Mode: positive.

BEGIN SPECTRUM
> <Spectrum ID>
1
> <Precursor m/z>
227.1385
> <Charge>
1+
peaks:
113.1052|54 114.0535|182[C5H8NO2+] 114.0917|260[C6H12NO+]
125.0717|85 136.1114|467[C9H14N+] 143.0833|93
149.1133|85 153.1365|112 154.0659|81
161.1056|54 163.0493|111 170.0691|125
181.1307|66 182.1191|70 199.1433|536[C10H19N2O2+]
200.1461|68 211.1160|58 227.1387|999[precursor]
END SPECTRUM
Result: Composition C11H19N2O3+; not identified further. Estimated probability 0.97. RT 4.5 min.
Structure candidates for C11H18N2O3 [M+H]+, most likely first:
  cyclo(L-Leu-L-4-Hyp), CC(C)CC1NC(=O)C2CC(O)CN2C1=O: 15%
  NC1CCCCC2CCC(C(=O)O)N2C1=O: 9%
  CC(C)CC1N=C(O)C2CCC(O)N2C1=O: 6%
  Staphyloamide A, CCC(C)C1NC(=O)C2(O)CCCN2C1=O: 3%
  something else: 67%

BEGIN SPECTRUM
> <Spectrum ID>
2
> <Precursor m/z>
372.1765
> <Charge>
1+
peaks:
102.0546|368[C4H8NO2+] 129.0658|91[C5H9N2O2+] 130.0493|181[C5H8NO3+]
130.0873|144 132.1022|613[C6H14NO2+] 147.1134|71
158.1175|153[C8H16NO2+] 167.0817|999[C8H11N2O2+] 168.0775|92
195.0766|835 197.1271|534[C10H17N2O2+] 211.1440|71[C11H19N2O2+]
213.0859|467[C9H13N2O4+] 223.0712|84[C10H11N2O4+] 223.1498|87
241.0808|270[C10H13N2O5+] 243.1321|442[C11H19N2O4+] 244.1396|115
END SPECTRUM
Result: Composition C16H26N3O7+; not identified further. Estimated probability 0.92. RT 5.0 min.

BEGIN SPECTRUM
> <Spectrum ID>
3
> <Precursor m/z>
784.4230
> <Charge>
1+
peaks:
169.1326|105[C9H17N2O+] 197.1276|481[C10H17N2O2+] 198.1286|67
199.1071|92[C9H15N2O3+] 217.1334|236[C13H17N2O+] 227.1019|310
229.1165|56[C10H17N2O4+] 229.1541|59[C11H21N2O3+] 245.1276|194[C14H17N2O2+]
294.1798|244[C15H24N3O3+] 326.1721|59 344.1810|999
345.1830|152 413.2527|98 441.2497|117
588.3028|280 589.3058|103 784.4211|55[precursor]
END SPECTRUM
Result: Ion C39H58N7O10+, likely [M+H]+ of C39H57N7O10; structure open. Estimated probability 0.98. RT 5.2 min.
Structure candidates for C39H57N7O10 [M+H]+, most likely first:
  CC(C)C(NC(=O)C(CCC(=O)O)NC(=O)C1CCCN1C(=O)C(Cc1ccccc1)NC(=O)C1CCCN1C(=O)C(NC(=O)C1CCCN1)C(C)C)C(=O)O (in silico): 7%
  CC(C)C(N)C(=O)N1CCCC1C(=O)N1CCCC1C(=O)NC(Cc1ccccc1)C(=O)N1CCCC1C(=O)NC(CCC(=O)O)C(=O)NC(C(=O)O)C(C)C (in silico): 4%
  something else: 89%

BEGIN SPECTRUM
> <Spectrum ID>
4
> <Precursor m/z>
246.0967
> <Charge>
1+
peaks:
98.0586|90[C5H8NO+] 100.0383|242[C4H6NO2+] 101.0235|62[C4H5O3+]
116.0682|52 124.0872|71 130.0648|76[C9H8N+]
147.0547|42 149.1115|58 154.0854|999[C8H12NO2+]
155.0875|112 159.0904|72 181.0976|40
182.0812|289[C9H12NO3+] 200.0895|89 201.1052|64
203.1136|51
END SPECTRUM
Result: Ion C10H16NO6+, likely [M+H]+ of C10H15NO6; structure open. Estimated probability 0.96. RT 5.9 min.
Structure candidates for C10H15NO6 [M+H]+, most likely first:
  CC(C)C(NC(=O)C(=O)CCC(=O)O)C(=O)O (in silico): 15%
  2-formamido-3-oxo-2-propan-2-ylhexanedioic acid, CC(C)C(NC=O)(C(=O)O)C(=O)CCC(=O)O: 6%
  something else: 79%

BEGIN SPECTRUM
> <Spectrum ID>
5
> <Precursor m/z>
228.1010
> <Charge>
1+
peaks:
107.0607|65 109.0976|57 115.0535|104[C9H7+]
141.0688|64[C11H9+] 159.0930|65 165.0684|279[C13H9+]
167.0727|148[C12H9N+•] 169.0853|119 170.0564|71
180.0805|480[C13H10N+] 181.0811|84 182.0953|999[C13H12N+]
183.0980|242 209.0802|59 212.1079|57
213.1010|83 214.1077|673 228.1000|130[precursor]
END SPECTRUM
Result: Ion C14H14NO2+, likely [M+H]+ of C14H13NO2; structure open. Estimated probability 0.94. RT 6.9 min.
Structure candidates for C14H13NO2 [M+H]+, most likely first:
  2-(2-anilinophenyl)acetic acid, O=C(O)Cc1ccccc1Nc1ccccc1: 42%
  1,2,3,4-tetrahydrobenzo[f]quinoline-3-carboxylic acid, O=C(O)C1CCc2c(ccc3ccccc23)N1: 5%
  something else: 53%

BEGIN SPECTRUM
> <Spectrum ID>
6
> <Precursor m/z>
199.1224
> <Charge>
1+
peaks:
107.0596|29[C6H7N2+] 108.0681|25[C6H8N2+•] 121.0748|102[C7H9N2+]
122.0817|21 128.0620|60[C10H8+•] 129.0683|45
130.0693|24 139.0863|98 167.0723|48[C12H9N+•]
168.0660|21 169.0775|25 182.0955|28[C13H12N+]
183.0916|214[C12H11N2+] 184.0973|92 185.0948|23
197.1073|33 197.1233|29 199.1219|999[precursor]
END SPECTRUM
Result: Ion C13H15N2+, likely [M+H]+ of C13H14N2; structure open. Estimated probability 0.92. RT 7.1 min.
Structure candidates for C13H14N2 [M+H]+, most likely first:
  3-benzyl-2,5-dimethylpyrazine, Cc1cnc(C)c(Cc2ccccc2)n1: 15%
  2-benzyl-3,5-dimethylpyrazine, Cc1cnc(Cc2ccccc2)c(C)n1: 7%
  5-benzyl-2,3-dimethylpyrazine, Cc1ncc(Cc2ccccc2)nc1C: 7%
  something else: 71%

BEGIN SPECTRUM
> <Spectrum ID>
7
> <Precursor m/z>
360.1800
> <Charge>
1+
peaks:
155.0708|330 156.0809|534[C11H10N+] 167.0709|354
168.0800|551[C12H10N+] 170.0944|530 181.0906|318
185.0826|428[C12H11NO+•] 194.0945|298 198.0922|473
214.0837|839 224.1418|531[C16H18N+] 226.1576|256[C16H20N+]
254.1525|709[C17H20NO+] 258.1485|298[C16H20NO2+] 270.1483|999[C17H20NO2+]
282.1476|635[C18H20NO2+] 296.1630|329[C19H22NO2+] 300.1583|623[C18H22NO3+]
END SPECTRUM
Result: Ion C20H26NO5+, likely [M+H]+ of C20H25NO5; structure open. Estimated probability 0.90. RT 7.4 min.

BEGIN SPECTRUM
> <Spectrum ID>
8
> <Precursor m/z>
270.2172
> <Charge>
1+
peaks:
98.0609|133 102.0921|84 105.0733|110
138.1043|75 140.1046|168 141.0925|75
167.1174|163[C9H15N2O+] 168.1017|300[C9H14NO2+] 169.0851|88
178.0863|77 196.0854|83 207.1539|149
224.1235|146 225.1593|999[C12H21N2O2+] 226.1432|302
227.1484|102 231.1237|95 270.2163|195[precursor]
END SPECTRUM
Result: Ion C14H28N3O2+, likely [M+H]+ of C14H27N3O2; structure open. Estimated probability 0.98. RT 10.2 min.

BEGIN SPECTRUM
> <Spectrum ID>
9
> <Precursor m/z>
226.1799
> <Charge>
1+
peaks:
95.0849|770[C7H11+] 97.0641|143[C6H9O+] 105.0697|499[C8H9+]
107.0856|542[C8H11+] 109.1008|146[C8H13+] 116.0613|101[C9H8+•]
117.0693|181[C9H9+] 119.0848|331[C9H11+] 121.1008|531[C9H13+]
123.1169|117[C9H15+] 131.0855|999[C10H11+] 132.0897|164
133.0990|111 145.1003|272[C11H13+] 147.1156|245[C11H15+]
149.1291|143 173.1327|533 191.1434|123
END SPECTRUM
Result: Composition C13H24NO2+; not identified further. Estimated probability 0.99. RT 10.3 min.

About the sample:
Organism or sample type: Staphylococcus aureus
MS platform: maXis
Sample metadata: material: culture supernatant; time: day 11; strain: JE2; medium: BHI broth, anaerobic; extract: methanol-water (4:1); treatment: monoculture
Title: C.acnes and S.aureus BHI coculture
Tags: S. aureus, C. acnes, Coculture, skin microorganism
